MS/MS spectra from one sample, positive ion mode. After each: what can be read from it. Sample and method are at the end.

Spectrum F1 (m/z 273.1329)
strong (>30%): 73.0658 [C4H9O+] 101.0605 [C5H9O2+] 84.9606 101.0241 [C4H5O3+] 115.0759 [C6H11O2+] 173.0814 [C8H13O4+] 95.0864 [C7H11+] 233.0762 71.0866 [C5H11+]
medium (5-30%): 198.1130
Best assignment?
Composition C13H21O6+; not identified further. RT = 6.3 min

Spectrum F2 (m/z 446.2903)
strong (>30%): 335.2372 [C24H31O+] 317.2267 [C24H29+]
medium (5-30%): 353.2477 [C24H33O2+] 227.1431 [C16H19O+] 336.2407 410.2692 [C26H36NO3+] 428.2798 [C26H38NO4+] 253.1588 [C18H21O+] 318.2299 76.0403 [C2H6NO2+]
Which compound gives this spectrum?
Composition C26H40NO5+; not identified further. RT = 6.4 min

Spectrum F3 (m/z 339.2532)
strong (>30%): 109.1018 [C8H13+] 95.0864 [C7H11+] 205.1955 [C15H25+] 149.1328 [C11H17+] 117.0551 [C5H9O3+] 121.1017 [C9H13+] 123.1174 [C9H15+] 143.0708 135.1173 [C10H15+] 107.0862 [C8H11+]
What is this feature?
Likely formula C20H34O4 ([M+H]+, ion C20H35O4+). RT = 6.4 min

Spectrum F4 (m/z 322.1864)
strong (>30%): 143.0707
medium (5-30%): 115.0758 [C6H11O2+] 269.1385 [C14H21O5+] 73.0658 [C4H9O+] 197.0812 145.0497 [C6H9O4+] 101.0605 [C5H9O2+] 155.0705 [C8H11O3+] 144.0740 287.1492 [C14H23O6+]
Which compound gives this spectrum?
Likely formula C14H24O7 ([M+NH4]+, ion C14H28NO7+). RT = 5.0 min

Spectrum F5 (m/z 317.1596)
strong (>30%): 101.0605 [C5H9O2+] 73.0658 [C4H9O+]
medium (5-30%): 129.0552 [C6H9O3+] 171.1019 [C9H15O3+] 111.0446 [C6H7O2+] 199.0971 [C10H15O4+] 102.0637 115.0758 [C6H11O2+] 71.0502 [C4H7O+]
weak (<5%): 139.0760 [C8H11O2+]
Annotation?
C15H25O7+ fits the precursor and fragments; [M+H]+ of C15H24O7. Structure not assigned. RT = 6.7 min

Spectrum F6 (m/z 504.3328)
strong (>30%): 337.2531 [C24H33O+] 132.0662 [C5H10NO3+] 468.3115 [C29H42NO4+] 486.3217 [C29H44NO5+] 319.2426
medium (5-30%): 338.2565 469.3134 227.1434 [C16H19O+] 209.1332 [C16H17+] 487.3251
Identity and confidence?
Level 3: related to the [M+H-H2O]+ ion of Ser-CA, CC(CCC(=O)NC(CO)C(=O)O)C1CCC2C3C(O)CC4CC(O)CCC4(C)C3CC(O)C12C, with +C2H2 (+26.0157 Da). 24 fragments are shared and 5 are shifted. Ion formula C29H46NO6+. The scaffold is a hypothesis. RT = 6.7 min

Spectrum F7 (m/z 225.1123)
strong (>30%): 83.0500 [C5H7O+] 225.1122 [precursor] 115.0758 [C6H11O2+] 151.0755 [C9H11O2+]
medium (5-30%): 179.1069 [C11H15O2+] 125.0602 [C7H9O2+] 86.0972 197.1653 84.0533 121.0289 [C7H5O2+]
What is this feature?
Likely formula C12H16O4 ([M+H]+, ion C12H17O4+). RT = 5.9 min

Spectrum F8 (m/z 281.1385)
strong (>30%): 135.0809 [C9H11O+] 191.0707 [C11H11O3+] 163.0755 [C10H11O2+]
medium (5-30%): 115.0758 [C6H11O2+] 210.0223 171.1017 [C9H15O3+] 73.0658 [C4H9O+] 117.0550 [C5H9O3+] 136.0844 234.9785
What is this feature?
Likely formula C15H20O5 ([M+H]+, ion C15H21O5+). RT = 5.2 min

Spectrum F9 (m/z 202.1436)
strong (>30%): 86.0609 [C4H8NO+]
medium (5-30%): 101.0241 [C4H5O3+] 129.0551 [C6H9O3+] 128.0710 [C6H10NO2+] 146.0814 [C6H12NO3+]
weak (<5%): 87.0641
Best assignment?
Likely formula C10H19NO3 ([M+H]+, ion C10H20NO3+). Class: Carboxylic acids and derivatives. RT = 5.7 min

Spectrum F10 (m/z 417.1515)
strong (>30%): 175.0369 [C8H8NaO3+] 176.0446 [C8H9NaO3+•]
medium (5-30%): 115.0758 [C6H11O2+] 117.0551 [C5H9O3+] 107.0498 [C7H7O+] 105.0706 [C8H9+] 143.0707 415.1535 84.0816 73.0658 [C4H9O+]
What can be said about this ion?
Likely formula C20H26O8 ([M+Na]+, ion C20H26NaO8+). RT = 5.7 min

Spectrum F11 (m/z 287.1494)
strong (>30%): 101.0605 [C5H9O2+] 155.0704 [C8H11O3+] 73.0658 [C4H9O+] 197.0814 [C10H13O4+] 115.0395 [C5H7O3+] 87.0449 [C4H7O2+] 127.0759 [C7H11O2+]
medium (5-30%): 269.1385 [C14H21O5+] 129.0552 [C6H9O3+] 143.0707
Annotation?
Formula only (level 4): C14H22O6, [M+H]+. RT = 5.0 min

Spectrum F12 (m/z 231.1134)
strong (>30%): 144.0811 [C10H10N+]
medium (5-30%): 89.0242 73.0658 [C4H9O+] 101.0605 [C5H9O2+] 145.0846 88.0402 [C3H6NO2+] 172.0759 [C11H10NO+] 129.0551 83.0864 [C6H11+] 213.1133
What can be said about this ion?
Likely formula C13H14N2O2 ([M+H]+, ion C13H15N2O2+). Class: Indoles and derivatives. RT = 5.0 min

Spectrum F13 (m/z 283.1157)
strong (>30%): 169.0473 [C6H10NaO4+] 121.0653 [C8H9O+] 283.1156 [precursor] 115.0759 [C6H11O2+] 241.1048 [C10H18NaO5+]
medium (5-30%): 121.0290 [C7H5O2+] 135.0809 [C9H11O+] 178.0326 145.0499 [C6H9O4+] 73.0659 [C4H9O+]
What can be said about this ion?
Likely formula C12H20O6 ([M+Na]+, ion C12H20NaO6+). RT = 5.4 min

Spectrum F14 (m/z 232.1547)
strong (>30%): 86.0973 [C5H12N+] 143.0707 186.1493 [C10H20NO2+] 72.0818 [C4H10N+] 73.0658 [C4H9O+] 132.1024 [C6H14NO2+] 118.0867 [C5H12NO2+]
medium (5-30%): 81.0708 [C6H9+] 115.0758 [C6H11O2+] 97.0656 [C6H9O+]
Best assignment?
Composition C11H22NO4+; not identified further. Class: Carboxylic acids and derivatives. RT = 5.9 min

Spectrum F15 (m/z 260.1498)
strong (>30%): 130.0504 [C5H8NO3+] 101.0241 [C4H5O3+] 120.0813 [C8H10N+]
medium (5-30%): 129.0552 [C6H9O3+] 84.0452 [C4H6NO+] 115.0758 [C6H11O2+] 172.1335 [C9H18NO2+] 86.0609 [C4H8NO+] 73.0658 [C4H9O+] 218.1390 [C10H20NO4+]
Best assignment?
Likely formula C12H21NO5 ([M+H]+, ion C12H22NO5+). Class: Carboxylic acids and derivatives. RT = 6.2 min

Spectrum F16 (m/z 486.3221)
strong (>30%): 132.0661 [C5H10NO3+] 337.2528 [C24H33O+] 468.3113 [C29H42NO4+] 319.2422 [C24H31+]
medium (5-30%): 338.2567 486.3249 [precursor] 209.1333 [C16H17+] 227.1434 [C16H19O+] 469.3140 468.9792
Which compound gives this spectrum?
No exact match. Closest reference: Ser-CA, CC(CCC(=O)NC(CO)C(=O)O)C1CCC2C3C(O)CC4CC(O)CCC4(C)C3CC(O)C12C ([M+H-2H2O]+ 460.3057), shifted by +26.0157 (+C2H2). (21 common, 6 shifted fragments) That gives C29H44NO5+. The scaffold is a hypothesis. RT = 6.7 min

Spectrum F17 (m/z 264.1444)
strong (>30%): 143.0707 115.0758 [C6H11O2+] 120.0813 178.0325
medium (5-30%): 229.1072 [C11H17O5+] 117.0550 [C5H9O3+] 166.0865 [C9H12NO2+] 91.0551 [C7H7+] 145.0499 [C6H9O4+] 73.0658 [C4H9O+]
Identity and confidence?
Composition C11H22NO6+; not identified further. RT = 6.4 min

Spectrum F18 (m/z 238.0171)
strong (>30%): 153.0184 [C7H5O4+] 86.0067 [C3H4NS+]
medium (5-30%): 178.0324 238.0166 [precursor] 129.9962 [C4H4NO2S+] 154.0217
Annotation?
Best formula C10H7NO4S as [M+H]+; not identified further. RT = 6.7 min

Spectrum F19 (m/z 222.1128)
strong (>30%): 120.0813 [C8H10N+] 166.0865 [C9H12NO2+] 181.0863 [C10H13O3+]
medium (5-30%): 139.0758 [C8H11O2+] 135.0809 [C9H11O+] 121.0847 115.0758 [C6H11O2+] 176.1072 [C11H14NO+] 121.0289 [C7H5O2+] 167.0900
What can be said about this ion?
Composition C12H16NO3+; not identified further. RT = 5.1 min

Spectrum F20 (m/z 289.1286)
strong (>30%): 155.0704 [C8H11O3+] 117.0551 [C5H9O3+] 271.1177 [C13H19O6+] 101.0605 [C5H9O2+] 73.0658 [C4H9O+]
medium (5-30%): 143.0707 99.0085 [C4H3O3+] 129.0552 [C6H9O3+] 270.0762 57.0346 [C3H5O+]
What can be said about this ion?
C13H21O7+ fits the precursor and fragments; [M+H]+ of C13H20O7. Structure not assigned. RT = 5.5 min

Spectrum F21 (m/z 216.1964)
strong (>30%): 170.1906 [C11H24N+]
medium (5-30%): 101.0240 69.0709 [C5H9+] 171.1939 129.0551 100.0765 [C5H10NO+]
What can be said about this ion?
Likely formula C12H25NO2 ([M+H]+, ion C12H26NO2+). Class: Carboxylic acids and derivatives. RT = 6.7 min

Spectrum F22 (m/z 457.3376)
strong (>30%): 227.1755 [C12H23N2O2+] 199.1809 [C11H23N2O+] 86.0973 [C5H12N+] 72.0818 [C4H10N+] 231.1704 [C11H23N2O3+]
medium (5-30%): 385.1089 115.0759 [C6H11O2+] 213.1600 [C11H21N2O2+] 257.1002 [C10H15N3O5+•] 185.1653 [C10H21N2O+]
Best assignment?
Likely formula C23H44N4O5 ([M+H]+, ion C23H45N4O5+). RT = 6.3 min

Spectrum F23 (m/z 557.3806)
strong (>30%): 486.3217 [C29H44NO5+] 468.3111 [C29H42NO4+] 337.2529 487.3250
medium (5-30%): 469.3144 132.0660 [C5H10NO3+] 504.3316 [C29H46NO6+] 319.2424 338.2564 522.3430 [C29H48NO7+]
Annotation?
Likely formula C29H49NO8 ([M+NH4]+, ion C29H53N2O8+). Class: Steroids and steroid derivatives. RT = 6.7 min.
Candidates for C29H49NO8 [M+NH4]+, with the chance of each: 21% CC(CCC(=O)NCC(=O)OCC(O)CO)C1CCC2C3C(O)CC4CC(O)CCC4(C)C3CC(O)C12C (in silico); 79% something else

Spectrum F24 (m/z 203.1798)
strong (>30%): 203.1799 [precursor]
medium (5-30%): 161.1327 [C12H17+] 133.1017 [C10H13+] 119.0860 [C9H11+] 129.0552 147.1171 [C11H15+] 109.1018 [C8H13+] 95.0864 [C7H11+]
weak (<5%): 121.1017 [C9H13+] 69.0709 [C5H9+]
What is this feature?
Composition C15H23+; not identified further. RT = 6.8 min

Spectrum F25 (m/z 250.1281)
strong (>30%): 121.0289 [C7H5O2+] 215.0918 [C10H15O5+] 143.0707 117.0551 [C5H9O3+] 173.0812 [C8H13O4+]
medium (5-30%): 151.0392 [C8H7O3+] 73.0658 [C4H9O+] 145.0499 [C6H9O4+] 101.0605 [C5H9O2+] 115.0758 [C6H11O2+]
Which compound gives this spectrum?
Composition C10H20NO6+; not identified further. RT = 5.8 min

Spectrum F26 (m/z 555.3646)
strong (>30%): 502.3164 [C29H44NO6+] 484.3064 [C29H42NO5+] 520.3276 [C29H46NO7+] 335.2373 503.3203
medium (5-30%): 521.3314 485.3093 466.2961 [C29H40NO4+] 353.2481 132.0661 [C5H10NO3+]
What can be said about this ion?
Likely formula C29H47NO8 ([M+NH4]+, ion C29H51N2O8+). RT = 6.0 min.
Candidates for C29H47NO8 [M+NH4]+, with the chance of each: 16% CC(CCC(=O)NCC(=O)OCC(O)CO)C1CCC2C3C(=O)CC4CC(O)CCC4(C)C3CC(O)C12C (in silico); 84% something else

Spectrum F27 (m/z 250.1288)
strong (>30%): 121.0289 [C7H5O2+] 115.0758 [C6H11O2+] 215.0917 [C10H15O5+] 117.0551 [C5H9O3+] 151.0393 [C8H7O3+] 173.0813 [C8H13O4+] 73.0659 [C4H9O+] 131.0708 [C6H11O3+]
medium (5-30%): 107.0498 [C7H7O+] 105.0706 [C8H9+]
Annotation?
Composition C10H20NO6+; not identified further. RT = 5.4 min

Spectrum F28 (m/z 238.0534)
strong (>30%): 178.0324 [C9H8NOS+] 238.0533 [precursor]
medium (5-30%): 179.0357 166.0500 [C8H8NO3+]
What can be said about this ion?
Formula C11H11NO3S ([M+H]+), rings plus double bonds: 7. No structure assigned. RT = 6.4 min

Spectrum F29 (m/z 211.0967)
strong (>30%): 83.0500 [C5H7O+] 211.0968 [precursor]
medium (5-30%): 165.0912 [C10H13O2+] 86.0973 84.0533
weak (<5%): 125.0602 [C7H9O2+]
Which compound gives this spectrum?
Composition C11H15O4+; not identified further. RT = 6.1 min

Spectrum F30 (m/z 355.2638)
strong (>30%): 355.2636 [precursor]
medium (5-30%): 121.0653 [C8H9O+] 105.0706 [C8H9+] 213.1641 [C16H21+] 115.0759 [C6H11O2+] 241.1953 [C18H25+] 107.0863 [C8H11+] 147.1172 [C11H15+] 159.1170 [C12H15+] 101.0604 [C5H9O2+]
What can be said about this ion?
Composition C24H35O2+; not identified further. RT = 6.8 min

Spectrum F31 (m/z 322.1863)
strong (>30%): 143.0707 115.0759 [C6H11O2+]
medium (5-30%): 117.0551 [C5H9O3+] 73.0658 [C4H9O+] 145.0500 [C6H9O4+] 178.0325 144.0740 101.0605 [C5H9O2+] 183.0632
weak (<5%): 171.1018 [C9H15O3+]
Annotation?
Likely formula C14H24O7 ([M+NH4]+, ion C14H28NO7+). RT = 5.4 min

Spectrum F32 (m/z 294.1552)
strong (>30%): 105.0706 [C8H9+] 143.0707 117.0551 [C5H9O3+] 135.0656 [C5H11O4+]
medium (5-30%): 115.0758 [C6H11O2+] 178.0325 73.0658 [C4H9O+] 144.0739 106.0739 57.0346 [C3H5O+]
Annotation?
Likely formula C12H20O7 ([M+NH4]+, ion C12H24NO7+). RT = 5.3 min

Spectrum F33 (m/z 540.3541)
strong (>30%): 468.3112 [C29H42NO4+] 486.3216 [C29H44NO5+] 337.2528 132.0660 [C5H10NO3+] 319.2426 469.3145 487.3252
medium (5-30%): 338.2560 227.1437 [C16H19O+] 150.0764 [C5H12NO4+]
Best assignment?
Likely formula C29H49NO8 ([M+H]+, ion C29H50NO8+). Class: Steroids and steroid derivatives. RT = 6.9 min.
Candidates for C29H49NO8 [M+H]+, with the chance of each: 21% CC(CCC(=O)NCC(=O)OCC(O)CO)C1CCC2C3C(O)CC4CC(O)CCC4(C)C3CC(O)C12C (in silico); 79% something else

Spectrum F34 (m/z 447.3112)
strong (>30%): 429.3004 [C27H41O4+] 337.2531 [C24H33O+] 115.0758 [C6H11O2+] 319.2427 [C24H31+] 117.0551 [C5H9O3+] 430.3028
medium (5-30%): 143.0710 107.0497 [C7H7O+] 105.0704 [C8H9+] 84.0815
Which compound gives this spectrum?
The ion is best explained as C27H43O5+. RT = 6.1 min

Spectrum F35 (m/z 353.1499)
strong (>30%): 144.0813 [C10H10N+] 201.1025 [C12H13N2O+] 117.0551 [C5H9O3+] 203.1184 [C12H15N2O+] 107.0498 [C7H7O+] 115.0759 [C6H11O2+] 248.1072 [C17H14NO+]
medium (5-30%): 143.0708 307.1456 [C19H19N2O2+] 73.0659 [C4H9O+]
What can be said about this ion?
Tentative composition C20H21N2O4+. RT = 5.7 min

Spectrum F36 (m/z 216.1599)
strong (>30%): 100.0765 [C5H10NO+]
medium (5-30%): 101.0241 [C4H5O3+] 69.0710 [C5H9+] 101.0605 [C5H9O2+] 129.0552 [C6H9O3+] 117.0551 [C5H9O3+] 145.0499 73.0658 [C4H9O+] 142.1595 [C9H20N+] 115.0758 [C6H11O2+]
What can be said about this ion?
Likely formula C11H21NO3 ([M+H]+, ion C11H22NO3+). RT = 6.6 min

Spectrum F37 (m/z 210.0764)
strong (>30%): 83.0500 [C5H7O+] 121.0289 [C7H5O2+] 86.0972 135.0809 [C9H11O+] 139.0394 [C7H7O3+] 70.0661 [C4H8N+]
medium (5-30%): 107.0497 [C7H7O+] 183.1496 136.0894 [C9H12O+•] 57.0346 [C3H5O+]
Which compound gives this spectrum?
Tentative composition C10H12NO4+. RT = 5.2 min

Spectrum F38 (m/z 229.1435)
strong (>30%): 85.0292 [C4H5O2+] 145.0498 [C6H9O4+] 229.1435 157.0861 [C8H13O3+] 164.0834 [C10H12O2+•]
medium (5-30%): 153.0548 57.0710 [C4H9+] 73.0658 [C4H9O+] 85.0656 [C5H9O+] 83.0500 [C5H7O+]
Annotation?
Likely formula C12H20O4 ([M+H]+, ion C12H21O4+). RT = 6.4 min

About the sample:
Organism or sample type: Fusarium fujikuroi
MS platform: Q Exactive
Sample metadata: material: culture extract; treatment: unconditioned medium control; medium: high-nitrogen ICI medium (60 mM NH4NO3)
Title: Fusarium
